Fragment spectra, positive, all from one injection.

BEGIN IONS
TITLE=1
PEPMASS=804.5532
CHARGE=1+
184.0727 100
804.5516 12 C46H79NO8P+ (precursor)
146.9810 11
621.4865 9
802.5374 8
185.0760 7
745.4781 7 C43H70O8P+
803.0399 6
746.4835 4
622.4888 4
END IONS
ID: [M+H]+ of PC 38:7, C46H78NO8P. Confidence 0.94. RT = 511 s

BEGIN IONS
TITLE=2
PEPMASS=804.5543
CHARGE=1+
184.0726 100
804.5512 17 C46H79NO8P+ (precursor)
146.9808 14
621.4850 12
745.4771 11 C43H70O8P+
185.0753 5
622.4887 5
746.4798 4
599.5039 4
86.0975 3
END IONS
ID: [M+H]+ of PC 38:7, C46H78NO8P. Confidence 0.94. RT = 514 s

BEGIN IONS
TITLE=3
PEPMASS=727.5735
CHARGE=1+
184.0722 100
668.4988 71 C36H72NNaO6P+
544.5047 48 C34H67NNaO2+
727.5735 43 C39H81N2NaO6P+ (precursor)
146.9812 40 C2H5NaO4P+
666.4803 38
542.4919 37
361.2735 27
669.5025 23
725.5587 19
END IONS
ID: Composition C39H81N2NaO6P+; not identified further. Confidence 0.92. RT = 527 s

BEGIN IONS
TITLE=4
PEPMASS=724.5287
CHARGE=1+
668.4997 100 C38H71NO6P+
544.5071 70 C36H66NO2+
721.4927 66
184.0731 58
361.2726 52 C23H37O3+
721.9934 46
146.9805 41
666.4859 39 C38H69NO6P+
542.4882 36
722.4937 30
END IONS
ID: Composition C41H75NO7P+; not identified further. Likely class: Glycerophospholipids. Confidence 0.98. RT = 532 s

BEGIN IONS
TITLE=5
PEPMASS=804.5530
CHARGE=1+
184.0726 100
804.5529 64 C44H80NNaO8P+ (precursor)
621.4859 54
745.4797 42 C41H71NaO8P+
146.9813 37 C2H5NaO4P+
622.4890 23
746.4846 21
599.5046 11 C39H67O4+
86.0974 7
185.0756 5
END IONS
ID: Composition C44H80NNaO8P+; not identified further. Likely class: Glycerophospholipids. Confidence 0.98. RT = 546 s

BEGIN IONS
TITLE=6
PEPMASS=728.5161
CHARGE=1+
728.5104 100
146.9815 91 C2H5NaO4P+
545.4541 44
669.4471 38 C35H67NaO8P+
184.0728 29
523.4703 26
668.5005 22
670.4529 21
524.4750 14
544.5079 13
END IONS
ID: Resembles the [M+Na]+ spectrum of PC 34:1 (m/z 782.5670); the precursor differs by -C4H6. 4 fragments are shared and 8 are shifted. That gives C38H76NO8P ([M+Na]+). The scaffold is a hypothesis. RT = 548 s

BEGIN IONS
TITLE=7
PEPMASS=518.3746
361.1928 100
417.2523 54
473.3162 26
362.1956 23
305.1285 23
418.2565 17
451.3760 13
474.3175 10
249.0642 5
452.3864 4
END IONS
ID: No confident match or formula. RT = 555 s

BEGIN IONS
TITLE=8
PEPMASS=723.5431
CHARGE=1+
540.4764 100
664.4680 77 C36H68NNaO6P+
146.9815 73 C2H5NaO4P+
723.5414 64 C39H77N2NaO6P+ (precursor)
184.0732 49
665.4727 32
541.4818 31
523.4764 24
669.4468 20
545.4568 20
END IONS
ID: C39H77N2NaO6P+; most likely C39H77N2O6P as [M+Na]+. No structure assigned. Likely class: Sphingolipids. Confidence 0.95. RT = 561 s

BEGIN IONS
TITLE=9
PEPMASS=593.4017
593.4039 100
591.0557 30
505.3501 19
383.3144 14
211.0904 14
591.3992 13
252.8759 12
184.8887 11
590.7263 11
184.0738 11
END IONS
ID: Unassigned. RT = 566 s

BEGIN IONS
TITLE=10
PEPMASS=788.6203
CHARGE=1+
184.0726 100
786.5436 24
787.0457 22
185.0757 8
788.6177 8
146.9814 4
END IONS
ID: C44H87NO8P+; most likely C44H86NO8P as [M+H]+. No structure assigned. Likely class: Glycerophospholipids. Confidence 0.98. RT = 573 s

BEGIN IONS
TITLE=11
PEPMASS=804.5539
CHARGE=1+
184.0724 100
804.5534 40 C44H80NNaO8P+ (precursor)
146.9810 40 C2H5NaO4P+
621.4852 35
745.4805 27
622.4886 16
746.4830 16 C41H72NaO8P+•
623.5002 12
747.4893 10
599.5010 9
END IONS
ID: Composition C44H80NNaO8P+; not identified further. Likely class: Glycerophospholipids. Confidence 0.98. RT = 579 s

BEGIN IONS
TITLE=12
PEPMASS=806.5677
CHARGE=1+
184.0727 100
146.9814 47
806.5644 29 C46H81NO8P+ (precursor)
804.5546 28
621.4868 24
623.4993 22 C34H72O7P+
745.4789 21
747.4962 18 C43H72O8P+
622.4888 12
746.4784 11
END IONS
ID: C46H81NO8P+; most likely C46H80NO8P as [M+H]+. No structure assigned. Likely class: Glycerophospholipids. Confidence 0.91. RT = 582 s

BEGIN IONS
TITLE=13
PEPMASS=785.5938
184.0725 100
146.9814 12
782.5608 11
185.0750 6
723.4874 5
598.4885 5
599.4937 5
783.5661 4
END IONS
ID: Unassigned. RT = 582 s

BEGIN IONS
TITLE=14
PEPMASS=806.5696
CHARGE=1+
184.0727 100
146.9812 61
806.5660 43 C46H81NO8P+ (precursor)
747.4969 27 C43H72O8P+
623.5029 26
621.4868 24
804.5543 21
748.4980 14
745.4827 13
624.5052 12
END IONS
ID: C46H81NO8P+; most likely C46H80NO8P as [M+H]+. No structure assigned. Likely class: Glycerophospholipids. Confidence 0.90. RT = 584 s

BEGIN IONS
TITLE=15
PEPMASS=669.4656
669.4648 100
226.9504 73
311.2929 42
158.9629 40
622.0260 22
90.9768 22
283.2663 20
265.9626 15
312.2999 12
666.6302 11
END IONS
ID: Unassigned. RT = 612 s

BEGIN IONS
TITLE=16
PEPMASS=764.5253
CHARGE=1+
623.5040 100 C41H67O4+
184.0739 42
624.5122 39 C37H71NO4P+
226.9520 22
625.5106 10
216.9193 9
313.2704 8
158.9617 7
239.2364 5 C16H31O+
761.5074 5
END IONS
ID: Composition C43H75NO8P+; not identified further. Likely class: Glycerophospholipids. Confidence 0.99. RT = 620 s

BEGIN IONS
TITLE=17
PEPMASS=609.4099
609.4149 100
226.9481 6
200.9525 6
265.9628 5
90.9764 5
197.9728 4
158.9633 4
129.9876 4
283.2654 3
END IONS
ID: Unassigned. RT = 628 s

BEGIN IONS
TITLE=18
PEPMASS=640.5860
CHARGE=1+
283.2626 100 C18H35O2+
640.5873 38 C39H78NO5+ (precursor)
255.2308 37 C16H31O2+
311.2944 30 C20H39O2+
284.2655 23
129.9854 8
226.9514 4
256.2353 4
265.9595 4
638.1677 4
END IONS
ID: Tentative composition C39H78NO5+. RT = 648 s

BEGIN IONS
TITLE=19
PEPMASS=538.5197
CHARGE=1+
264.2673 100 C18H34N+
265.2718 18
282.2780 14 C18H36NO+
252.2684 14 C17H34N+
536.6114 7
129.9868 5
265.9610 4
520.5123 3
END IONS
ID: Level 3: Cer 18:1;O2/16:0 | C34H67NO3 | [M+H]+. Double-bond positions are not determined. RT = 652 s

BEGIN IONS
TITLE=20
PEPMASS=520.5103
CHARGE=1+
264.2681 100 C18H34N+
265.2715 23
282.2787 15 C18H36NO+
252.2685 7 C17H34N+
283.2808 6
158.9638 4
216.9219 4
520.5130 4 C34H66NO2+ (precursor)
264.2157 3
129.9846 3
END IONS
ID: ceramide; Cer 18:1;O2/16:0; C34H67NO3; [M+H-H2O]+. Double-bond positions are not determined. RT = 652 s

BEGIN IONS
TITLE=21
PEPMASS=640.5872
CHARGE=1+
283.2621 100 C18H35O2+
640.5870 37 C39H78NO5+ (precursor)
311.2942 36 C20H39O2+
255.2311 31 C16H31O2+
284.2663 23
312.2981 7
256.2347 7
226.9507 3
END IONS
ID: Tentative composition C39H78NO5+. RT = 667 s

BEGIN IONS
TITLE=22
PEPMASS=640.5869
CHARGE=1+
283.2617 100 C18H35O2+
311.2935 39 C20H39O2+
255.2313 34 C16H31O2+
640.5875 34 C39H78NO5+ (precursor)
284.2652 23
256.2343 9
312.2984 6
265.9611 3
END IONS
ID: Tentative composition C39H78NO5+. RT = 669 s

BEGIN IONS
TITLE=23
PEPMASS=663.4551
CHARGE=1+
495.2659 100 C30H40O4P+
551.3292 69 C34H48O4P+
607.3919 55 C38H56O4P+
552.3304 26
439.2039 26 C26H32O4P+
496.2711 24
608.3984 20 C38H57O4P+•
663.4545 20 C42H64O4P+ (precursor)
226.9506 9
383.1391 8 C22H24O4P+
END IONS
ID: Putatively Tris(2,4-di-tert-butylphenyl)phosphate (C42H63O4P, [M+H]+): CC(C)(C)c1ccc(OP(=O)(Oc2ccc(C(C)(C)C)cc2C(C)(C)C)Oc2ccc(C(C)(C)C)cc2C(C)(C)C)c(C(C)(C)C)c1 No standard was run, so an isomer is possible. (Organic acids and derivatives > Organic phosphoric acids and derivatives). RT = 680 s

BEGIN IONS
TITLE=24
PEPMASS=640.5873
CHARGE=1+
283.2627 100 C18H35O2+
255.2312 38 C16H31O2+
640.5890 34 C39H78NO5+ (precursor)
311.2935 32 C20H39O2+
284.2656 21
312.2972 8
256.2348 6
END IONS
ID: Tentative composition C39H78NO5+. RT = 700 s

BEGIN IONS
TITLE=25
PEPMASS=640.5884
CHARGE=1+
283.2624 100 C18H35O2+
255.2314 34 C16H31O2+
640.5881 33 C39H78NO5+ (precursor)
311.2935 31 C20H39O2+
284.2655 21
312.2979 7
256.2342 6
END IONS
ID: Tentative composition C39H78NO5+. RT = 726 s

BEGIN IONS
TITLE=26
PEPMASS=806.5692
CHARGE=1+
184.0726 100
806.5675 57 C46H81NO8P+ (precursor)
146.9813 43
747.4944 31 C43H72O8P+
623.5014 30
748.4984 17
226.9492 16
624.5045 15
601.5142 11
86.0966 9 C5H12N+
END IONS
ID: C46H81NO8P+; most likely C46H80NO8P as [M+H]+. No structure assigned. Likely class: Glycerophospholipids. Confidence 0.91. RT = 728 s

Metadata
Source: Mus musculus
Mass spectrometer: impact
Preparation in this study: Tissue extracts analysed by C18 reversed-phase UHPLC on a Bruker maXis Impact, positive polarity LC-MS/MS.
Material: cervix
Method: C18 RP-UHPLC positive maXis Impact
Accession: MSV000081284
